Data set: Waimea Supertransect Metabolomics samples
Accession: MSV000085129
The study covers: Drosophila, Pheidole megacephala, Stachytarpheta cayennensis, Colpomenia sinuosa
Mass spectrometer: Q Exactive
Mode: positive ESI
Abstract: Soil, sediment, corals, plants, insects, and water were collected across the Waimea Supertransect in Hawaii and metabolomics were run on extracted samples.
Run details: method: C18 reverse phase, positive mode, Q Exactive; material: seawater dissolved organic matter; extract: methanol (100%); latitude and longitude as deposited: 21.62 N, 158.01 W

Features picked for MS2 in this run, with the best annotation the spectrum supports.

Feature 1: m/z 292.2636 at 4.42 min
mz:121.0651 ab:3 / mz:135.0807 ab:7 = C9H11O+ / mz:135.1173 ab:2 / mz:149.0963 ab:7 = C10H13O+ / mz:163.1120 ab:36 = C11H15O+ / mz:177.1276 ab:37 = C12H17O+ / mz:191.1431 ab:12 = C13H19O+ / mz:205.1593 ab:2 / mz:232.1034 ab:3 / mz:247.2059 ab:100 = C17H27O+ (C2H7N lost) / mz:260.0960 ab:2 / mz:260.1331 ab:2 / mz:292.2642 ab:52 = C19H34NO+ (precursor)
-> Ion formula C19H34NO+; adduct and structure open. Class: Benzene and substituted derivatives.

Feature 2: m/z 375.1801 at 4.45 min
mz:109.0653 ab:24 = C7H9O+ / mz:119.0858 ab:25 = C9H11+ / mz:123.0809 ab:22 = C8H11O+ / mz:131.0494 ab:54 = C9H7O+ / mz:135.0807 ab:21 = C9H11O+ / mz:145.1015 ab:22 = C11H13+ / mz:147.0443 ab:28 = C9H7O2+ / mz:149.0604 ab:22 = C9H9O2+ / mz:161.0965 ab:22 = C11H13O+ / mz:173.0967 ab:22 = C12H13O+ / mz:227.1074 ab:25 = C15H15O2+ / mz:269.1161 ab:25 / mz:297.1491 ab:31 = C19H21O3+ (C2H6O3 lost) / mz:315.1600 ab:27 = C19H23O4+ (C2H4O2 lost) / mz:343.1555 ab:31 = C20H23O5+ (CH4O lost) / mz:357.1761 ab:25 / mz:357.2045 ab:24 / mz:375.1799 ab:100 = C21H27O6+ (precursor)
-> Ion formula C21H27O6+; adduct and structure open. Class: Prenol lipids.

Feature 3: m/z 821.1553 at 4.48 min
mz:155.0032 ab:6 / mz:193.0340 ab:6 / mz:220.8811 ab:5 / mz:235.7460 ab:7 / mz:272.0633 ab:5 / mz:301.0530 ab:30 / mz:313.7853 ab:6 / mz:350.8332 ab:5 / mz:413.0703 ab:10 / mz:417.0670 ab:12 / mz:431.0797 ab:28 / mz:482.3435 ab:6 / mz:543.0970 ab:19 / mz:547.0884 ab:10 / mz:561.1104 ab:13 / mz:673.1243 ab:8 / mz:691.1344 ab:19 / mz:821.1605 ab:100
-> Unknown.

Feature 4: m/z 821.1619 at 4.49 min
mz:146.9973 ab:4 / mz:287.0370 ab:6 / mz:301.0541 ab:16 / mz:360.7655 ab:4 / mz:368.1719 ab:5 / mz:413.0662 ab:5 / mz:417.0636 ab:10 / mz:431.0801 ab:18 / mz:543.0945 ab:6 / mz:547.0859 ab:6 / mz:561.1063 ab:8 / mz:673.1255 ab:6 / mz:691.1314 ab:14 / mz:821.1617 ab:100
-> No annotation.

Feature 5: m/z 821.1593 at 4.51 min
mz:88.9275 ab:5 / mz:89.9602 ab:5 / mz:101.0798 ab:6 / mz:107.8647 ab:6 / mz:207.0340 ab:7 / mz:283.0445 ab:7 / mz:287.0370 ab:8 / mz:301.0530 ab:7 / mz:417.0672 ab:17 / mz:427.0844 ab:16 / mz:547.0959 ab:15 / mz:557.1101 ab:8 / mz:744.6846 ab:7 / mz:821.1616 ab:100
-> No annotation.

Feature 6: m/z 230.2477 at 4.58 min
mz:95.0860 ab:3 = C7H11+ / mz:112.1127 ab:3 = C7H14N+ / mz:124.0874 ab:1 / mz:128.0707 ab:2 / mz:130.1229 ab:48 = C7H16NO+ / mz:148.0868 ab:1 / mz:156.1022 ab:3 / mz:174.1130 ab:2 / mz:212.2377 ab:5 = C14H30N+ (H2O lost) / mz:230.2481 ab:100 = C14H32NO+ (precursor)
-> C14H32NO+; most likely C14H31NO as [M+H]+. No structure assigned.

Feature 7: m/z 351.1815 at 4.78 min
mz:95.0861 ab:50 = C7H11+ / mz:157.1014 ab:60 = C12H13+ / mz:161.0963 ab:51 = C11H13O+ / mz:199.1124 ab:54 = C14H15O+ / mz:213.1276 ab:65 = C15H17O+ / mz:217.1221 ab:57 / mz:231.1016 ab:54 = C14H15O3+ / mz:231.1381 ab:73 = C15H19O2+ / mz:241.1219 ab:59 / mz:259.0947 ab:60 / mz:259.1336 ab:86 = C16H19O3+ (C3H8O3 lost) / mz:273.1504 ab:77 = C17H21O3+ (C2H6O3 lost) / mz:291.1614 ab:50 = C17H23O4+ (C2H4O2 lost) / mz:301.1449 ab:58 = C18H21O4+ (CH6O2 lost) / mz:319.1559 ab:100 = C18H23O5+ (CH4O lost) / mz:333.1710 ab:60 = C19H25O5+ (H2O lost) / mz:333.2078 ab:49 / mz:351.1804 ab:79 = C19H27O6+ (precursor)
-> Ion formula C19H27O6+; adduct and structure open.

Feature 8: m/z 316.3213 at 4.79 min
mz:85.1022 ab:1 = C6H13+ / mz:88.0763 ab:13 / mz:95.0864 ab:1 = C7H11+ / mz:106.0867 ab:24 / mz:119.0860 ab:1 / mz:121.1020 ab:1 = C9H13+ / mz:133.1020 ab:1 / mz:135.1179 ab:2 = C10H15+ / mz:161.0973 ab:2 / mz:179.1071 ab:1 / mz:189.0920 ab:1 / mz:207.1029 ab:1 / mz:219.1760 ab:1 / mz:221.1184 ab:2 / mz:239.1297 ab:2 / mz:249.1499 ab:1 / mz:267.1243 ab:3 / mz:316.3231 ab:100 = C19H42NO2+ (precursor)
-> Ion formula C19H42NO2+; adduct and structure open.

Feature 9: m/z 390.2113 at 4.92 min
mz:83.0498 ab:6 = C5H7O+ / mz:95.0860 ab:2 / mz:101.0603 ab:8 = C5H9O2+ / mz:111.0445 ab:21 = C6H7O2+ / mz:121.0651 ab:3 / mz:127.0756 ab:2 / mz:129.0548 ab:10 = C6H9O3+ / mz:133.1015 ab:3 / mz:155.0705 ab:42 = C8H11O3+ / mz:161.0966 ab:2 / mz:173.0812 ab:100 = C8H13O4+ / mz:183.1024 ab:4 / mz:189.0910 ab:2 / mz:227.1276 ab:7 / mz:231.1015 ab:3 / mz:245.1381 ab:5 / mz:355.1917 ab:3 / mz:373.1865 ab:82 = C18H29O8+ (NH3 lost)
-> C18H32NO8+; most likely C18H28O8 as [M+NH4]+. No structure assigned. Class: Carboxylic acids and derivatives.
Chance of each structure for C18H28O8 [M+NH4]+: 0.11 O=C1CCCCC(=O)OCCOC(=O)CCCCC(=O)OCCCCO1 (in silico); 0.89 none of these

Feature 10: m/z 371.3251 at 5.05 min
mz:81.0706 ab:3 / mz:95.0862 ab:4 = C7H11+ / mz:105.0704 ab:2 / mz:107.0859 ab:3 / mz:109.1016 ab:3 / mz:119.0860 ab:3 / mz:133.1015 ab:4 / mz:135.0810 ab:3 / mz:147.1168 ab:3 / mz:157.1013 ab:3 / mz:159.1174 ab:3 / mz:201.0908 ab:3 / mz:268.2638 ab:100 = C17H34NO+ / mz:297.1494 ab:3 / mz:311.1645 ab:5 / mz:339.1590 ab:4 / mz:353.1775 ab:3 / mz:353.2115 ab:3
-> Ion formula C21H43N2O3+; adduct and structure open.

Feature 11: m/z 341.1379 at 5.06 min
mz:81.0705 ab:17 = C6H9+ / mz:93.0706 ab:35 = C7H9+ / mz:95.0862 ab:13 = C7H11+ / mz:103.0548 ab:17 = C8H7+ / mz:105.0704 ab:34 = C8H9+ / mz:107.0861 ab:15 = C8H11+ / mz:119.0861 ab:16 = C9H11+ / mz:131.0495 ab:79 = C9H7O+ / mz:133.0651 ab:99 = C9H9O+ / mz:133.1016 ab:17 = C10H13+ / mz:147.0808 ab:14 = C10H11O+ / mz:161.0601 ab:100 = C10H9O2+ / mz:179.0708 ab:18 = C10H11O3+ / mz:193.0864 ab:93 = C11H13O3+ / mz:231.1381 ab:24 / mz:249.1485 ab:14 / mz:309.0977 ab:14 / mz:341.1385 ab:56 = C20H21O5+ (precursor)
-> Ion formula C20H21O5+; adduct and structure open.
Chance of each structure for C20H22O6 [M+H-H2O]+: 0.05 COc1cc(C=CCOC(=O)C=CC2C=CC(O)=CC2)cc(OC)c1O; 0.05 COC(=O)C1=COC(O)C2C1CC(OC(=O)C=Cc1ccccc1)C2C (in silico); 0.90 none of these

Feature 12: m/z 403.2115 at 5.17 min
mz:93.0704 ab:21 = C7H9+ / mz:95.0861 ab:22 = C7H11+ / mz:105.0704 ab:22 = C8H9+ / mz:107.0859 ab:18 = C8H11+ / mz:119.0860 ab:19 = C9H11+ / mz:121.1018 ab:25 = C9H13+ / mz:133.1017 ab:21 = C10H13+ / mz:145.1015 ab:18 = C11H13+ / mz:175.1125 ab:20 = C12H15O+ / mz:284.2680 ab:18 / mz:293.1546 ab:18 = C20H21O2+ / mz:311.1649 ab:24 = C20H23O3+ (C3H8O3 lost) / mz:325.1798 ab:21 / mz:343.1909 ab:26 = C21H27O4+ (C2H4O2 lost) / mz:353.1765 ab:17 = C22H25O4+ (CH6O2 lost) / mz:371.1863 ab:36 = C22H27O5+ (CH4O lost) / mz:385.2405 ab:16 / mz:403.2154 ab:100 = C23H31O6+ (precursor)
-> Ion formula C23H31O6+; adduct and structure open.

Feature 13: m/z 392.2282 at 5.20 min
mz:83.0498 ab:9 = C5H7O+ / mz:97.0654 ab:6 = C6H9O+ / mz:111.0445 ab:58 = C6H7O2+ / mz:115.0758 ab:28 = C6H11O2+ / mz:129.0549 ab:16 = C6H9O3+ / mz:143.0705 ab:55 = C7H11O3+ / mz:161.0810 ab:35 = C7H13O4+ / mz:183.1019 ab:11 = C10H15O3+ / mz:215.1281 ab:100 = C11H19O4+ / mz:361.1861 ab:5 = C17H29O8+ (CH5N lost)
-> C18H34NO8+; most likely C18H30O8 as [M+NH4]+. No structure assigned.
Chance of each structure for C18H30O8 [M+NH4]+: 0.31 COC(=O)CCCCC(=O)OCCCCOC(=O)CCCCC(=O)OC; 0.69 none of these

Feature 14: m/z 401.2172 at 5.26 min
mz:83.0498 ab:12 = C5H7O+ / mz:85.0291 ab:29 = C4H5O2+ / mz:101.0602 ab:41 = C5H9O2+ / mz:111.0445 ab:93 = C6H7O2+ / mz:129.0549 ab:71 = C6H9O3+ / mz:147.0653 ab:21 = C6H11O4+ / mz:183.1018 ab:33 = C10H15O3+ / mz:201.1124 ab:100 = C10H17O4+ / mz:255.1593 ab:6 = C14H23O4+ / mz:311.1490 ab:3 / mz:329.1602 ab:3 / mz:342.2719 ab:2 / mz:401.2216 ab:4 = C20H33O8+ (precursor)
-> Ion formula C20H33O8+; adduct and structure open. Class: Carboxylic acids and derivatives.

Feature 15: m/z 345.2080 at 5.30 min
mz:81.0706 ab:28 = C6H9+ / mz:85.1019 ab:25 = C6H13+ / mz:93.0704 ab:24 = C7H9+ / mz:95.0861 ab:43 = C7H11+ / mz:109.1016 ab:28 = C8H13+ / mz:121.1018 ab:39 = C9H13+ / mz:211.1130 ab:35 = C15H15O+ / mz:239.1441 ab:26 = C17H19O+ / mz:253.1233 ab:38 / mz:264.1317 ab:31 / mz:267.1391 ab:24 = C18H19O2+ (C3H10O2 lost) / mz:271.1335 ab:30 = C17H19O3+ (C4H10O lost) / mz:277.2163 ab:38 / mz:285.1496 ab:48 = C18H21O3+ (C3H8O lost) / mz:313.1440 ab:39 / mz:313.1804 ab:58 = C20H25O3+ (CH4O lost) / mz:327.1958 ab:30 = C21H27O3+ (H2O lost) / mz:345.2060 ab:100 = C21H29O4+ (precursor)
-> Ion formula C21H29O4+; adduct and structure open.

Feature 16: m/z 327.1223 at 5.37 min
mz:81.0707 ab:9 = C6H9+ / mz:93.0705 ab:7 = C7H9+ / mz:95.0860 ab:8 = C7H11+ / mz:98.9848 ab:4 / mz:103.0548 ab:11 = C8H7+ / mz:105.0705 ab:4 = C8H9+ / mz:109.1021 ab:4 = C8H13+ / mz:123.0810 ab:12 = C8H11O+ / mz:123.1173 ab:7 / mz:131.0495 ab:100 = C9H7O+ / mz:133.0648 ab:8 = C9H9O+ / mz:133.1016 ab:6 = C10H13+ / mz:141.0914 ab:5 = C8H13O2+ / mz:161.0605 ab:4 = C10H9O2+ / mz:179.0704 ab:15 = C10H11O3+ / mz:267.1388 ab:6 / mz:295.1340 ab:5 / mz:327.1231 ab:20 = C19H19O5+ (precursor)
-> Ion formula C19H19O5+; adduct and structure open.

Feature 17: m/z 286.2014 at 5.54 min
mz:95.0861 ab:7 = C7H11+ / mz:107.0861 ab:4 = C8H11+ / mz:109.1014 ab:7 = C8H13+ / mz:135.0807 ab:8 = C9H11O+ / mz:137.0962 ab:8 = C9H13O+ / mz:139.0756 ab:11 = C8H11O2+ / mz:149.1325 ab:7 = C11H17+ / mz:151.1490 ab:10 = C11H19+ / mz:167.1069 ab:4 = C10H15O2+ / mz:167.1425 ab:4 / mz:191.1434 ab:7 = C13H19O+ (C2H9NO3 lost) / mz:193.1596 ab:8 = C13H21O+ (C2H7NO3 lost) / mz:195.1383 ab:100 = C12H19O2+ (C3H9NO2 lost) / mz:223.1700 ab:8 = C14H23O2+ (CH5NO2 lost) / mz:237.1494 ab:10 = C14H21O3+ (CH7NO lost) / mz:255.1228 ab:7 / mz:269.1750 ab:84 = C15H25O4+ (NH3 lost) / mz:269.2039 ab:6
-> Ion formula C15H28NO4+; adduct and structure open.

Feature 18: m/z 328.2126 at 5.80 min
mz:79.0549 ab:9 = C6H7+ / mz:81.0706 ab:10 = C6H9+ / mz:83.0862 ab:39 = C6H11+ / mz:84.0450 ab:25 = C4H6NO+ / mz:93.0706 ab:18 = C7H9+ / mz:95.0864 ab:7 = C7H11+ / mz:97.0654 ab:12 = C6H9O+ / mz:98.0606 ab:97 = C5H8NO+ / mz:107.0860 ab:16 = C8H11+ / mz:116.0710 ab:36 = C5H10NO2+ / mz:135.1170 ab:17 = C10H15+ / mz:144.0658 ab:78 = C6H10NO3+ / mz:153.1276 ab:100 = C10H17O+ / mz:158.0814 ab:95 = C7H12NO3+ / mz:159.0657 ab:10 = C7H11O4+ / mz:176.0920 ab:91 = C7H14NO4+ / mz:268.1927 ab:9 = C15H26NO3+ (C2H4O2 lost) / mz:296.1857 ab:8
-> Ion formula C17H30NO5+; adduct and structure open. Class: Carboxylic acids and derivatives.

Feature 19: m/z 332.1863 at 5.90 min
mz:81.0706 ab:3 / mz:91.0548 ab:3 / mz:95.0858 ab:3 / mz:123.1172 ab:3 / mz:149.0604 ab:3 / mz:195.1176 ab:4 = C15H15+ / mz:223.1119 ab:100 = C16H15O+ / mz:235.9948 ab:2 / mz:241.1227 ab:13 = C16H17O2+ (C3H9NO2 lost) / mz:251.1077 ab:6 = C17H15O2+ (C2H11NO2 lost) / mz:255.1388 ab:19 = C17H19O2+ (C2H7NO2 lost) / mz:270.9157 ab:2 / mz:283.1332 ab:100 = C18H19O3+ (CH7NO lost) / mz:291.1759 ab:13 / mz:310.7249 ab:2 / mz:310.7553 ab:2 / mz:315.1949 ab:3
-> C19H26NO4+; most likely C19H22O4 as [M+NH4]+. No structure assigned.

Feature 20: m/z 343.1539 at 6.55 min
mz:95.0498 ab:2 / mz:105.0340 ab:87 = C7H5O+ / mz:163.0755 ab:100 = C10H11O2+ / mz:231.1382 ab:13 = C15H19O2+
-> Ion formula C20H23O5+; adduct and structure open. Class: Benzene and substituted derivatives.

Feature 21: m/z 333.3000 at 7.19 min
mz:81.0705 ab:12 = C6H9+ / mz:85.1019 ab:72 = C6H13+ / mz:89.0604 ab:100 / mz:107.0708 ab:15 = C4H11O3+ / mz:133.0865 ab:28 / mz:135.1174 ab:19 = C10H15+ / mz:151.0971 ab:63 = C6H15O4+ / mz:283.2430 ab:23 / mz:310.8039 ab:18 / mz:320.7802 ab:14
-> C19H41O4+; most likely C19H40O4 as [M+H]+. No structure assigned. Class: Organooxygen compounds.
Chance of each structure for C19H40O4 [M+H]+: 0.55 2-[2-(2-tridecoxyethoxy)ethoxy]ethanol, CCCCCCCCCCCCCOCCOCCOCCO; 0.04 2-[2-[2-(11-methyldodecoxy)ethoxy]ethoxy]ethanol, CC(C)CCCCCCCCCCOCCOCCOCCO; 0.41 none of these

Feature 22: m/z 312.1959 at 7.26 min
mz:91.0550 ab:3 / mz:100.0762 ab:100 = C5H10NO+ / mz:119.0859 ab:31 = C9H11+ / mz:194.1177 ab:11 = C11H16NO2+ / mz:230.1405 ab:3 / mz:312.1964 ab:16 = C20H26NO2+ (precursor)
-> C20H26NO2+; most likely C20H25NO2 as [M+H]+. No structure assigned. Class: Benzene and substituted derivatives.
Chance of each structure for C20H25NO2 [M+H]+: 0.15 [4-(2-phenylpropan-2-yl)phenyl] N,N-diethylcarbamate, CCN(CC)C(=O)Oc1ccc(C(C)(C)c2ccccc2)cc1; 0.85 none of these

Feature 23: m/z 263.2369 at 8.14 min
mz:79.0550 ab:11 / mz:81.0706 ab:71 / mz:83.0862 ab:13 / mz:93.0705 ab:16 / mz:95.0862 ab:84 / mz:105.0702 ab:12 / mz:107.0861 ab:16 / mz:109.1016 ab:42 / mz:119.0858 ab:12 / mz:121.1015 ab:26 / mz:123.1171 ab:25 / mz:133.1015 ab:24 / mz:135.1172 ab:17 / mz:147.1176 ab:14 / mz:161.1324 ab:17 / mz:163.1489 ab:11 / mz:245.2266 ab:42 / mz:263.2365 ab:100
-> Unknown.

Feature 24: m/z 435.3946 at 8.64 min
mz:109.1015 ab:11 = C8H13+ / mz:119.0859 ab:2 / mz:137.0965 ab:3 / mz:154.1228 ab:100 = C9H16NO+ / mz:171.1494 ab:60 = C9H19N2O+ / mz:418.3698 ab:3 / mz:435.3932 ab:3 = C27H51N2O2+ (precursor)
-> Ion formula C27H51N2O2+; adduct and structure open.

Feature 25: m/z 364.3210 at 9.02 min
mz:82.0658 ab:100 = C5H8N+ / mz:83.0498 ab:25 = C5H7O+ / mz:90.9774 ab:2 / mz:100.0762 ab:48 = C5H10NO+ / mz:364.3212 ab:3 = C23H42NO2+ (precursor)
-> Ion formula C23H42NO2+; adduct and structure open.

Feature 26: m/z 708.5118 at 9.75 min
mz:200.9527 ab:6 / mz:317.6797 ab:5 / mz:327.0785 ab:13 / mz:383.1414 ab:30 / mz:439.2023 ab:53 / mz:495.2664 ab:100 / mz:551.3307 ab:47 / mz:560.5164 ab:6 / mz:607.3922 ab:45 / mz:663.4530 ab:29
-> Not annotated.

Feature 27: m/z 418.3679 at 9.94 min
mz:81.0708 ab:3 / mz:83.0861 ab:5 = C6H11+ / mz:85.0654 ab:3 / mz:91.0548 ab:11 = C7H7+ / mz:93.0705 ab:42 = C7H9+ / mz:95.0861 ab:15 = C7H11+ / mz:109.1016 ab:14 = C8H13+ / mz:110.0967 ab:5 = C7H12N+ / mz:111.0810 ab:4 = C7H11O+ / mz:119.0858 ab:27 = C9H11+ / mz:135.1173 ab:3 / mz:136.1125 ab:27 = C9H14N+ / mz:137.0962 ab:14 = C9H13O+ / mz:154.1227 ab:100 = C9H16NO+ / mz:166.8264 ab:3 / mz:247.2441 ab:3 / mz:282.2802 ab:11 = C18H36NO+ / mz:418.3679 ab:11 = C27H48NO2+ (precursor)
-> Ion formula probably C27H48NO2+.
